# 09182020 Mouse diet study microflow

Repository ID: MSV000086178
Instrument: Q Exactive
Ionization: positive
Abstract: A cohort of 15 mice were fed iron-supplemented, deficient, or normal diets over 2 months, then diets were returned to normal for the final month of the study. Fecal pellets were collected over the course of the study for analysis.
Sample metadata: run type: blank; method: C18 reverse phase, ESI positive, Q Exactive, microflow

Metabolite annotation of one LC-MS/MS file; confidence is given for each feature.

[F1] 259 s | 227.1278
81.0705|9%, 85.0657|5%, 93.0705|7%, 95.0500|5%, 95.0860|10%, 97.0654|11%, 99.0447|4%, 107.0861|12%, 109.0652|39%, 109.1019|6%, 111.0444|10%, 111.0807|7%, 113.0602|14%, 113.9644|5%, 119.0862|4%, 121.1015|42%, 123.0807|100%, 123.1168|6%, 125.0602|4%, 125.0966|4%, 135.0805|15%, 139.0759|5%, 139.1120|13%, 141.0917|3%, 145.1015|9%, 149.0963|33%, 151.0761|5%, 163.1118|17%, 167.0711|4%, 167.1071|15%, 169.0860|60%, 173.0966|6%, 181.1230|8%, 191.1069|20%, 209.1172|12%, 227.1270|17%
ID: C12H19O4+; most likely C12H18O4 as [M+H]+. No structure assigned. (p = 0.85).
Assigned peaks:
m/z 227.1270 precursor
m/z 209.1172 C12H17O3+ loss of H2O
m/z 191.1069 C12H15O2+ loss of 2 H2O
m/z 181.1230 C11H17O2+ loss of CH2O2
m/z 173.0966 C12H13O+ loss of 3 H2O
m/z 169.0860 C9H13O3+ loss of C3H6O
m/z 167.1071 C10H15O2+ loss of C2H4O2
m/z 167.0711 C9H11O3+ loss of C3H8O
m/z 163.1118 C11H15O+ loss of CH2O2 + H2O
m/z 151.0761 C9H11O2+ loss of C3H8O2
m/z 149.0963 C10H13O+ loss of C2H6O3
m/z 145.1015 C11H13+ loss of CH6O4
m/z 139.1120 C9H15O+ loss of C3H4O3
m/z 139.0759 C8H11O2+ loss of C4H8O2
m/z 135.0805 C9H11O+ loss of C3H8O3
m/z 125.0602 C7H9O2+
m/z 113.0602 C6H9O2+
m/z 111.0807 C7H11O+
m/z 111.0444 C6H7O2+
m/z 109.1019 C8H13+
m/z 109.0652 C7H9O+
m/z 107.0861 C8H11+
m/z 97.0654 C6H9O+
m/z 95.0860 C7H11+
m/z 95.0500 C6H7O+
m/z 93.0705 C7H9+
m/z 85.0657 C5H9O+
m/z 81.0705 C6H9+

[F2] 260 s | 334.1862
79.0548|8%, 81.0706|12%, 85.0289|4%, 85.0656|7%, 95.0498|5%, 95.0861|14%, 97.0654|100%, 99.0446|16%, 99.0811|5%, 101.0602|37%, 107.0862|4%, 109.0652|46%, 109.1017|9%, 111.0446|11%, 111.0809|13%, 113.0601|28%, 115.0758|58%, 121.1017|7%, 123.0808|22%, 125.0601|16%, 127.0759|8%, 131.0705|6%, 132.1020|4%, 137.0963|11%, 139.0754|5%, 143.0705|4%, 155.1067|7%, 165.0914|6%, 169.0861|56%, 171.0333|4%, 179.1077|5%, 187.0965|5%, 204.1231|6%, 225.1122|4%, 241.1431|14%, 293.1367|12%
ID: C15H28NO7+; most likely C15H24O7 as [M+NH4]+. No structure assigned. (p = 0.92).
Assigned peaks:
m/z 241.1431 C13H21O4+ loss of C2H7NO3
m/z 225.1122 C12H17O4+
m/z 204.1231 C9H18NO4+
m/z 187.0965 C9H15O4+
m/z 169.0861 C9H13O3+
m/z 165.0914 C10H13O2+
m/z 155.1067 C9H15O2+
m/z 143.0705 C7H11O3+
m/z 139.0754 C8H11O2+
m/z 131.0705 C6H11O3+
m/z 127.0759 C7H11O2+
m/z 125.0601 C7H9O2+
m/z 115.0758 C6H11O2+
m/z 113.0601 C6H9O2+
m/z 111.0809 C7H11O+
m/z 111.0446 C6H7O2+
m/z 109.1017 C8H13+
m/z 109.0652 C7H9O+
m/z 107.0862 C8H11+
m/z 101.0602 C5H9O2+
m/z 99.0811 C6H11O+
m/z 99.0446 C5H7O2+
m/z 97.0654 C6H9O+
m/z 95.0861 C7H11+
m/z 95.0498 C6H7O+
m/z 85.0656 C5H9O+
m/z 85.0289 C4H5O2+
m/z 81.0706 C6H9+
m/z 79.0548 C6H7+

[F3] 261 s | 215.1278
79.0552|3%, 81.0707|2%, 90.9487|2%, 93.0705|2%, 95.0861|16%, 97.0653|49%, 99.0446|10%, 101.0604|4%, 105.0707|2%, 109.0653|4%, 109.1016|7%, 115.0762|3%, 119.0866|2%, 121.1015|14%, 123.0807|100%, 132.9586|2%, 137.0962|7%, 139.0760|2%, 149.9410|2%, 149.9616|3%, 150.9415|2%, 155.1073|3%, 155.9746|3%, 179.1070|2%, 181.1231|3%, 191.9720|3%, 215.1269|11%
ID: C11H19O4+; most likely C11H18O4 as [M+H]+. No structure assigned. (p = 0.92).
Assigned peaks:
m/z 215.1269 precursor
m/z 109.1016 C8H13+
m/z 109.0653 C7H9O+
m/z 99.0446 C5H7O2+
m/z 97.0653 C6H9O+
m/z 95.0861 C7H11+

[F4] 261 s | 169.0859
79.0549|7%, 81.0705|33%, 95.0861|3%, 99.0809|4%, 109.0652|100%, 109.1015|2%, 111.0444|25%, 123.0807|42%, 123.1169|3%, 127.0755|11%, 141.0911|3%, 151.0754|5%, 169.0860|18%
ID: Composition C9H13O3+; not identified further. (p = 1.00).
Assigned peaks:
m/z 169.0860 precursor
m/z 151.0754 C9H11O2+ loss of H2O
m/z 127.0755 C7H11O2+ loss of C2H2O
m/z 111.0444 C6H7O2+ loss of C3H6O
m/z 109.0652 C7H9O+ loss of C2H4O2
m/z 81.0705 C6H9+ loss of C3H4O3
m/z 79.0549 C6H7+ loss of C3H6O3

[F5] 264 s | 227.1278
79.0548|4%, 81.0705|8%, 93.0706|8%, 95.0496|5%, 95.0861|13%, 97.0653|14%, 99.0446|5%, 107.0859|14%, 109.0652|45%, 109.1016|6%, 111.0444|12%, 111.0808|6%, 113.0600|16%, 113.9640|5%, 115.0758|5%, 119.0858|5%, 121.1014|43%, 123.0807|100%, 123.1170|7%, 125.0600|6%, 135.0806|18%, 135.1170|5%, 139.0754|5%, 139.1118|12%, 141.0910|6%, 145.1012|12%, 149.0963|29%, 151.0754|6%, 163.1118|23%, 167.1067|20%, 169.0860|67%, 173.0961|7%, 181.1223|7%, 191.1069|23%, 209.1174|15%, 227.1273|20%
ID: C12H19O4+; most likely C12H18O4 as [M+H]+. No structure assigned. (p = 0.86).
Assigned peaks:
m/z 227.1273 precursor
m/z 209.1174 C12H17O3+ loss of H2O
m/z 191.1069 C12H15O2+ loss of 2 H2O
m/z 181.1223 C11H17O2+ loss of CH2O2
m/z 173.0961 C12H13O+ loss of 3 H2O
m/z 169.0860 C9H13O3+ loss of C3H6O
m/z 167.1067 C10H15O2+ loss of C2H4O2
m/z 163.1118 C11H15O+ loss of CH2O2 + H2O
m/z 151.0754 C9H11O2+ loss of C3H8O2
m/z 149.0963 C10H13O+ loss of C2H6O3
m/z 145.1012 C11H13+ loss of CH6O4
m/z 141.0910 C8H13O2+ loss of C4H6O2
m/z 139.1118 C9H15O+ loss of C3H4O3
m/z 139.0754 C8H11O2+ loss of C4H8O2
m/z 135.1170 C10H15+ loss of C2H4O4
m/z 135.0806 C9H11O+ loss of C3H8O3
m/z 125.0600 C7H9O2+
m/z 119.0858 C9H11+
m/z 115.0758 C6H11O2+
m/z 113.0600 C6H9O2+
m/z 111.0808 C7H11O+
m/z 111.0444 C6H7O2+
m/z 109.1016 C8H13+
m/z 109.0652 C7H9O+
m/z 107.0859 C8H11+
m/z 99.0446 C5H7O2+
m/z 97.0653 C6H9O+
m/z 95.0861 C7H11+
m/z 95.0496 C6H7O+
m/z 93.0706 C7H9+
m/z 81.0705 C6H9+
m/z 79.0548 C6H7+

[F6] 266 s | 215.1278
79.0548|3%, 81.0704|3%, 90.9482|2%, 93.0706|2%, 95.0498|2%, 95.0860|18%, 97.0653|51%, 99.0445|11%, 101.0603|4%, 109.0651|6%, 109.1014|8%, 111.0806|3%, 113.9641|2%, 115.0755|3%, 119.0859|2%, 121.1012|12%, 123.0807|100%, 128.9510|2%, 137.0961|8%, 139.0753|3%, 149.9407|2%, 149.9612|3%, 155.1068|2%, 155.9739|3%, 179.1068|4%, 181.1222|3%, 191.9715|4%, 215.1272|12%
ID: Composition C11H19O4+; not identified further. (p = 0.96).
Assigned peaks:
m/z 215.1272 precursor
m/z 109.1014 C8H13+
m/z 109.0651 C7H9O+
m/z 99.0445 C5H7O2+
m/z 97.0653 C6H9O+
m/z 95.0860 C7H11+

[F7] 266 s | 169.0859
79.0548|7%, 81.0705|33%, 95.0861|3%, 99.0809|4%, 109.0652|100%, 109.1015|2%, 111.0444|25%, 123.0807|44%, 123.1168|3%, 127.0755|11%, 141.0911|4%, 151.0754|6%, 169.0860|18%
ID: Composition C9H13O3+; not identified further. (p = 1.00).
Assigned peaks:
m/z 169.0860 precursor
m/z 151.0754 C9H11O2+ loss of H2O
m/z 127.0755 C7H11O2+ loss of C2H2O
m/z 111.0444 C6H7O2+ loss of C3H6O
m/z 109.0652 C7H9O+ loss of C2H4O2
m/z 99.0809 C6H11O+ loss of C3H2O2
m/z 81.0705 C6H9+ loss of C3H4O3
m/z 79.0548 C6H7+ loss of C3H6O3

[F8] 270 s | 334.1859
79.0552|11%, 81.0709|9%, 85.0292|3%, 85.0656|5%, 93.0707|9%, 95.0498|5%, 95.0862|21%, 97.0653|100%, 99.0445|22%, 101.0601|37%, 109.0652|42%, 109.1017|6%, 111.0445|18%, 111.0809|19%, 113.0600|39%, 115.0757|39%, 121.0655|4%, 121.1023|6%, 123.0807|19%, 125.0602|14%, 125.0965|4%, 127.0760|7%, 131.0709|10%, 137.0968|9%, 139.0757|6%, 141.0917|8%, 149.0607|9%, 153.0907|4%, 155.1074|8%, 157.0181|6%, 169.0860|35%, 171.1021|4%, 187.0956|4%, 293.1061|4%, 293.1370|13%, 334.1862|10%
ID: C15H28NO7+; most likely C15H24O7 as [M+NH4]+. No structure assigned. (p = 0.92).
Assigned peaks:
m/z 334.1862 precursor
m/z 169.0860 C9H13O3+
m/z 155.1074 C9H15O2+
m/z 149.0607 C9H9O2+
m/z 141.0917 C8H13O2+
m/z 139.0757 C8H11O2+
m/z 131.0709 C6H11O3+
m/z 127.0760 C7H11O2+
m/z 125.0965 C8H13O+
m/z 125.0602 C7H9O2+
m/z 121.0655 C8H9O+
m/z 115.0757 C6H11O2+
m/z 113.0600 C6H9O2+
m/z 111.0809 C7H11O+
m/z 111.0445 C6H7O2+
m/z 109.1017 C8H13+
m/z 109.0652 C7H9O+
m/z 101.0601 C5H9O2+
m/z 99.0445 C5H7O2+
m/z 97.0653 C6H9O+
m/z 95.0862 C7H11+
m/z 95.0498 C6H7O+
m/z 93.0707 C7H9+
m/z 85.0656 C5H9O+
m/z 81.0709 C6H9+
m/z 79.0552 C6H7+

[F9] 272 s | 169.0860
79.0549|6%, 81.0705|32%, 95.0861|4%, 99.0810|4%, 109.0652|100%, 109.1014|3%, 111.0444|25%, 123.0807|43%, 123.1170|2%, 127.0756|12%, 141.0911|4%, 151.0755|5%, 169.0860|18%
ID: Composition C9H13O3+; not identified further. (p = 1.00).
Assigned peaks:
m/z 169.0860 precursor
m/z 151.0755 C9H11O2+ loss of H2O
m/z 127.0756 C7H11O2+ loss of C2H2O
m/z 111.0444 C6H7O2+ loss of C3H6O
m/z 109.0652 C7H9O+ loss of C2H4O2
m/z 81.0705 C6H9+ loss of C3H4O3
m/z 79.0549 C6H7+ loss of C3H6O3

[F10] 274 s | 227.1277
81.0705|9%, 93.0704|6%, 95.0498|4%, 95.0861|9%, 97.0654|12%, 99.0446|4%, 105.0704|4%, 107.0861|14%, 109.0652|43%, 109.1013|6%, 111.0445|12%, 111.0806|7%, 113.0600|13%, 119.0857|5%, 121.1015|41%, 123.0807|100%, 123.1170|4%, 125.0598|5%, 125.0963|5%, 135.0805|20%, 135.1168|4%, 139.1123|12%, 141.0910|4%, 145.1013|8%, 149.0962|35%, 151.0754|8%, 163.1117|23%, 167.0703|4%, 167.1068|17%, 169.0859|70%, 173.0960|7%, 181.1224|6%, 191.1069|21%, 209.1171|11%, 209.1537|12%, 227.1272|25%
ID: C12H19O4+; most likely C12H18O4 as [M+H]+. No structure assigned. (p = 0.86).
Assigned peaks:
m/z 227.1272 precursor
m/z 209.1171 C12H17O3+ loss of H2O
m/z 191.1069 C12H15O2+ loss of 2 H2O
m/z 181.1224 C11H17O2+ loss of CH2O2
m/z 173.0960 C12H13O+ loss of 3 H2O
m/z 169.0859 C9H13O3+ loss of C3H6O
m/z 167.1068 C10H15O2+ loss of C2H4O2
m/z 167.0703 C9H11O3+ loss of C3H8O
m/z 163.1117 C11H15O+ loss of CH2O2 + H2O
m/z 151.0754 C9H11O2+ loss of C3H8O2
m/z 149.0962 C10H13O+ loss of C2H6O3
m/z 145.1013 C11H13+ loss of CH6O4
m/z 139.1123 C9H15O+ loss of C3H4O3
m/z 135.1168 C10H15+ loss of C2H4O4
m/z 135.0805 C9H11O+ loss of C3H8O3
m/z 125.0963 C8H13O+
m/z 125.0598 C7H9O2+
m/z 119.0857 C9H11+
m/z 113.0600 C6H9O2+
m/z 111.0806 C7H11O+
m/z 111.0445 C6H7O2+
m/z 109.1013 C8H13+
m/z 109.0652 C7H9O+
m/z 107.0861 C8H11+
m/z 105.0704 C8H9+
m/z 97.0654 C6H9O+
m/z 95.0861 C7H11+
m/z 95.0498 C6H7O+
m/z 93.0704 C7H9+
m/z 81.0705 C6H9+

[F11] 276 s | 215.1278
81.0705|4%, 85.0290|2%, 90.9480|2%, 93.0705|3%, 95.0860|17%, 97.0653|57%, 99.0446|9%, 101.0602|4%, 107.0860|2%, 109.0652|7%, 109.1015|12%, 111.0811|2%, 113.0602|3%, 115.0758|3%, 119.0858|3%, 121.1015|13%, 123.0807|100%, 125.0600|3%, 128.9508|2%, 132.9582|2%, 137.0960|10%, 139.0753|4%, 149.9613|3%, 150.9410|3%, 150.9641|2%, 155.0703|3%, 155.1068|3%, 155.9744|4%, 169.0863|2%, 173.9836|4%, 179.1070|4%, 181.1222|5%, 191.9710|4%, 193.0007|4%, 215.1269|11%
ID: C11H19O4+; most likely C11H18O4 as [M+H]+. No structure assigned. (p = 0.92).
Assigned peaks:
m/z 215.1269 precursor
m/z 109.1015 C8H13+
m/z 109.0652 C7H9O+
m/z 99.0446 C5H7O2+
m/z 97.0653 C6H9O+
m/z 95.0860 C7H11+

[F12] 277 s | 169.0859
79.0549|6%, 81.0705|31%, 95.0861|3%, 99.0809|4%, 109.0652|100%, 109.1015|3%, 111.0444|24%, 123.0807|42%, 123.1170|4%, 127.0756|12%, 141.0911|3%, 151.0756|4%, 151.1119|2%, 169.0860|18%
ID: Composition C9H13O3+; not identified further. (p = 1.00).
Assigned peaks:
m/z 169.0860 precursor
m/z 151.0756 C9H11O2+ loss of H2O
m/z 127.0756 C7H11O2+ loss of C2H2O
m/z 111.0444 C6H7O2+ loss of C3H6O
m/z 109.0652 C7H9O+ loss of C2H4O2
m/z 81.0705 C6H9+ loss of C3H4O3
m/z 79.0549 C6H7+ loss of C3H6O3

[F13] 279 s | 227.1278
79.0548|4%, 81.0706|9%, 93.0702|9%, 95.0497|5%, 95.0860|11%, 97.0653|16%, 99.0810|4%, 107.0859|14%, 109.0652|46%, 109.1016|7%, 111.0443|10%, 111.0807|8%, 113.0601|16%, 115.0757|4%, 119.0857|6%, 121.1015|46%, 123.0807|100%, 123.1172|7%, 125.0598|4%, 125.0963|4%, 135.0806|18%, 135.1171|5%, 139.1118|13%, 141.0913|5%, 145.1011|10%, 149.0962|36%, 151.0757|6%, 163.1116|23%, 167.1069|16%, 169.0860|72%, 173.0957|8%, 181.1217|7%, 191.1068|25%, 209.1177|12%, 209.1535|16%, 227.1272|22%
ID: Composition C12H19O4+; not identified further. (p = 1.00).
Assigned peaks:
m/z 227.1272 precursor
m/z 209.1177 C12H17O3+ loss of H2O
m/z 191.1068 C12H15O2+ loss of 2 H2O
m/z 173.0957 C12H13O+ loss of 3 H2O
m/z 169.0860 C9H13O3+ loss of C3H6O
m/z 167.1069 C10H15O2+ loss of C2H4O2
m/z 163.1116 C11H15O+ loss of CH2O2 + H2O
m/z 151.0757 C9H11O2+ loss of C3H8O2
m/z 149.0962 C10H13O+ loss of C2H6O3
m/z 145.1011 C11H13+ loss of CH6O4
m/z 141.0913 C8H13O2+ loss of C4H6O2
m/z 139.1118 C9H15O+ loss of C3H4O3
m/z 135.1171 C10H15+ loss of C2H4O4
m/z 135.0806 C9H11O+ loss of C3H8O3
m/z 125.0963 C8H13O+
m/z 125.0598 C7H9O2+
m/z 119.0857 C9H11+
m/z 115.0757 C6H11O2+
m/z 113.0601 C6H9O2+
m/z 111.0807 C7H11O+
m/z 111.0443 C6H7O2+
m/z 109.1016 C8H13+
m/z 109.0652 C7H9O+
m/z 107.0859 C8H11+
m/z 99.0810 C6H11O+
m/z 97.0653 C6H9O+
m/z 95.0860 C7H11+
m/z 95.0497 C6H7O+
m/z 93.0702 C7H9+
m/z 81.0706 C6H9+
m/z 79.0548 C6H7+

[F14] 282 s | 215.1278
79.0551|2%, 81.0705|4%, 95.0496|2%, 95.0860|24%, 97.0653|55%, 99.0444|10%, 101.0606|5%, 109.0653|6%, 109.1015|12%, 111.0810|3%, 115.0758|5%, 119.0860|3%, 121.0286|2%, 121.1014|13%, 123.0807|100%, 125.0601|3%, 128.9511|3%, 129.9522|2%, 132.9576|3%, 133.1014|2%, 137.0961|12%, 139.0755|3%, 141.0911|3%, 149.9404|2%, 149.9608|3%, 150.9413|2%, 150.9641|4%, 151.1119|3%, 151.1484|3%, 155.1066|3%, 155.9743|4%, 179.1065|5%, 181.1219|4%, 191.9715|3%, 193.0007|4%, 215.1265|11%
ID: Composition C11H19O4+; not identified further. (p = 0.96).
Assigned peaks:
m/z 215.1265 precursor
m/z 115.0758 C6H11O2+
m/z 109.1015 C8H13+
m/z 109.0653 C7H9O+
m/z 101.0606 C5H9O2+
m/z 99.0444 C5H7O2+
m/z 97.0653 C6H9O+
m/z 95.0860 C7H11+

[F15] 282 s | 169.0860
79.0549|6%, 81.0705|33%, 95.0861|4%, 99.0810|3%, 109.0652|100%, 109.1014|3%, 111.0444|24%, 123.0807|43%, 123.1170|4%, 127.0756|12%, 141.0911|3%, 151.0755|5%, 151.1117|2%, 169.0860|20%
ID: Composition C9H13O3+; not identified further. (p = 1.00).
Assigned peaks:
m/z 169.0860 precursor
m/z 151.0755 C9H11O2+ loss of H2O
m/z 127.0756 C7H11O2+ loss of C2H2O
m/z 111.0444 C6H7O2+ loss of C3H6O
m/z 109.0652 C7H9O+ loss of C2H4O2
m/z 95.0861 C7H11+ loss of C2H2O3
m/z 81.0705 C6H9+ loss of C3H4O3
m/z 79.0549 C6H7+ loss of C3H6O3

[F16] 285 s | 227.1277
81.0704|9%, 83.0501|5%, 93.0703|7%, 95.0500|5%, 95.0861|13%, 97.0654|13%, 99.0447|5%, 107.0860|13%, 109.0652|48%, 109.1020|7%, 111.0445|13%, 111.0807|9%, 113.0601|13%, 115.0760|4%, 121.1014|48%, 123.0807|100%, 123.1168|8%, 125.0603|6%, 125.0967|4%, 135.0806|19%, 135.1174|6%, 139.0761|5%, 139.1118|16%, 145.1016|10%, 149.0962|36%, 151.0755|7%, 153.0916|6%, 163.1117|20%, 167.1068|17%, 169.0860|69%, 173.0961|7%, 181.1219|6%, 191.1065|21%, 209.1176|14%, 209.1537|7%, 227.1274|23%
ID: Composition C12H19O4+; not identified further. (p = 1.00).
Assigned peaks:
m/z 227.1274 precursor
m/z 209.1176 C12H17O3+ loss of H2O
m/z 191.1065 C12H15O2+ loss of 2 H2O
m/z 181.1219 C11H17O2+ loss of CH2O2
m/z 173.0961 C12H13O+ loss of 3 H2O
m/z 169.0860 C9H13O3+ loss of C3H6O
m/z 167.1068 C10H15O2+ loss of C2H4O2
m/z 163.1117 C11H15O+ loss of CH2O2 + H2O
m/z 153.0916 C9H13O2+ loss of C3H6O2
m/z 151.0755 C9H11O2+ loss of C3H8O2
m/z 149.0962 C10H13O+ loss of C2H6O3
m/z 145.1016 C11H13+ loss of CH6O4
m/z 139.1118 C9H15O+ loss of C3H4O3
m/z 139.0761 C8H11O2+ loss of C4H8O2
m/z 135.1174 C10H15+ loss of C2H4O4
m/z 135.0806 C9H11O+ loss of C3H8O3
m/z 125.0967 C8H13O+
m/z 125.0603 C7H9O2+
m/z 115.0760 C6H11O2+
m/z 113.0601 C6H9O2+
m/z 111.0807 C7H11O+
m/z 111.0445 C6H7O2+
m/z 109.1020 C8H13+
m/z 109.0652 C7H9O+
m/z 107.0860 C8H11+
m/z 99.0447 C5H7O2+
m/z 97.0654 C6H9O+
m/z 95.0861 C7H11+
m/z 95.0500 C6H7O+
m/z 93.0703 C7H9+
m/z 83.0501 C5H7O+
m/z 81.0704 C6H9+

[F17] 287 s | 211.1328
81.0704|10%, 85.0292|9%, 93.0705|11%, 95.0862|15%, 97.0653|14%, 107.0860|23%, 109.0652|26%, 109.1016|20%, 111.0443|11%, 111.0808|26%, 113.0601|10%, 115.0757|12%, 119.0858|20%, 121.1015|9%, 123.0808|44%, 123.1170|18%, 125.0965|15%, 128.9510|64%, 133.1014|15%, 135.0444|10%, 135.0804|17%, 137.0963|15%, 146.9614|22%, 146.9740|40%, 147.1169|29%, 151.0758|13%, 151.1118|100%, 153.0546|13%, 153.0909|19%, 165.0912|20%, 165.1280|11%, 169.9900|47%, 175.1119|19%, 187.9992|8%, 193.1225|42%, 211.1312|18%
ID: Composition C12H19O3+; not identified further. (p = 0.99).
Assigned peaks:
m/z 211.1312 precursor
m/z 193.1225 C12H17O2+ loss of H2O
m/z 175.1119 C12H15O+ loss of 2 H2O
m/z 165.1280 C11H17O+ loss of CH2O2
m/z 165.0912 C10H13O2+ loss of C2H6O
m/z 153.0909 C9H13O2+ loss of C3H6O
m/z 153.0546 C8H9O3+ loss of C4H10
m/z 151.1118 C10H15O+ loss of C2H4O2
m/z 151.0758 C9H11O2+ loss of C3H8O
m/z 147.1169 C11H15+ loss of CH2O2 + H2O
m/z 135.0804 C9H11O+ loss of C3H8O2
m/z 133.1014 C10H13+ loss of C2H6O3
m/z 125.0965 C8H13O+ loss of C4H6O2
m/z 119.0858 C9H11+ loss of C3H8O3
m/z 115.0757 C6H11O2+ loss of C6H8O
m/z 113.0601 C6H9O2+ loss of C6H10O
m/z 111.0808 C7H11O+
m/z 111.0443 C6H7O2+
m/z 109.1016 C8H13+
m/z 109.0652 C7H9O+
m/z 107.0860 C8H11+
m/z 97.0653 C6H9O+
m/z 95.0862 C7H11+
m/z 93.0705 C7H9+
m/z 85.0292 C4H5O2+
m/z 81.0704 C6H9+

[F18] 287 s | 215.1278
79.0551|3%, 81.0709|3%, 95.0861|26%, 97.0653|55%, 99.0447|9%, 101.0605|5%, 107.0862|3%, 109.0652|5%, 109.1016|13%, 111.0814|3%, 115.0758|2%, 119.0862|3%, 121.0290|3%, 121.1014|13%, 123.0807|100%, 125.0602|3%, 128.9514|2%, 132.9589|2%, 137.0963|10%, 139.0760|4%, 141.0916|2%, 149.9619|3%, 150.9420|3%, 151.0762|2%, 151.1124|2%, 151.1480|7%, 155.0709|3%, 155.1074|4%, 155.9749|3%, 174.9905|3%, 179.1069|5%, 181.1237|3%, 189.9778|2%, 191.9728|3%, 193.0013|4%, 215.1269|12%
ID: C11H19O4+; most likely C11H18O4 as [M+H]+. No structure assigned. (p = 0.92).
Assigned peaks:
m/z 215.1269 precursor
m/z 155.1074 C9H15O2+ loss of C2H4O2
m/z 109.1016 C8H13+
m/z 109.0652 C7H9O+
m/z 101.0605 C5H9O2+
m/z 99.0447 C5H7O2+
m/z 97.0653 C6H9O+
m/z 95.0861 C7H11+
